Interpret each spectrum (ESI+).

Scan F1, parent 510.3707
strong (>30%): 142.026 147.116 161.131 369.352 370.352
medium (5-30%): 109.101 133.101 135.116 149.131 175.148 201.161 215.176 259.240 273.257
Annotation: Assigned ions: 369.352 C27H45+, 161.131 C12H17+, 147.116 C11H15+, 142.026 C2H9NO4P+. [M+H]+ of C29H52NO4P; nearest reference CC(C)CCCC(C)C1CCC2C3CC=C4CC(OP(=O)(O)OCCN)CCC4(C)C3CCC12C, or a close isomer. RT = 11.1 min

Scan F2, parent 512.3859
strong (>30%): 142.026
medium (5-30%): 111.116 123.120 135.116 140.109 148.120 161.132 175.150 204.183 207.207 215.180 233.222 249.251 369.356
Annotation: Composition C29H55NO4P+; not identified further. Likely class: Steroids and steroid derivatives. RT = 11.3 min

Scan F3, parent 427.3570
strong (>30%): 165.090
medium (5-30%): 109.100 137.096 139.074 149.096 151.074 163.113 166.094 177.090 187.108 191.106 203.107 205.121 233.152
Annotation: Fragment formulas: 205.121 C13H17O2+, 191.106 C12H15O2+, 177.090 C11H13O2+, 165.090 C10H13O2+, 149.096 C10H13O+, 137.096 C9H13O+. Composition C29H47O2+; not identified further. Likely class: Prenol lipids. RT = 12.1 min.
Chance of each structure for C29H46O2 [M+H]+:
  0.48 CC(C)=CCCC(C)=CCCC(C)CCCC1(C)CCc2c(C)c(O)c(C)c(C)c2O1
  0.52 something else

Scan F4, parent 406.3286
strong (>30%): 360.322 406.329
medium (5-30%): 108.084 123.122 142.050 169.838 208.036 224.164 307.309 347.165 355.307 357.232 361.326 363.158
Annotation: Composition C23H45NNaO3+; not identified further. Another ion of the same compound would help confirm this. RT = 12.5 min

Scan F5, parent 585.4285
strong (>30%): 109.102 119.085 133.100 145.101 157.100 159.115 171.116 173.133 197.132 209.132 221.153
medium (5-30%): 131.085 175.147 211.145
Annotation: C40H56O3, [M+H]+: Antheraxanthin or an isomer (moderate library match). CC(C=CC=C(C)C=CC1=C(C)CC(O)CC1(C)C)=CC=CC=C(C)C=CC=C(C)C=CC12OC1(C)CC(O)CC2(C)C. Class: Lipids and lipid-like molecules > Prenol lipids. RT = 12.8 min

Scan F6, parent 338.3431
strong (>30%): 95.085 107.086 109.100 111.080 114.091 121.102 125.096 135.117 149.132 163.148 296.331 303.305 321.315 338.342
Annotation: C22H43NO, seen as [M+H]+: FA 22:1 amide. The chain is known only by its carbons and double bonds. (fatty acid amide). RT = 13.4 min

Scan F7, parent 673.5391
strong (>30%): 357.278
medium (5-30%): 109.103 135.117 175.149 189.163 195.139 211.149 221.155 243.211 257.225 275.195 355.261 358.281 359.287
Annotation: Fragments: 357.278 C24H37O2+, 355.261 C24H35O2+, 257.225 C19H29+, 189.163 C14H21+, 135.117 C10H15+. Composition C42H73O6+; not identified further. Likely class: Steroids and steroid derivatives. RT = 13.7 min

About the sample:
Listed for the study as a whole: Homo sapiens, Rattus norvegicus
Mass spectrometer: maXis
Preparation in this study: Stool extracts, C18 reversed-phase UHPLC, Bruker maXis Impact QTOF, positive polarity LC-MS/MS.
Material: stool
Method: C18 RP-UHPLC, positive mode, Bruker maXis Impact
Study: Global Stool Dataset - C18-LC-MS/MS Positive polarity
Keywords: Stool
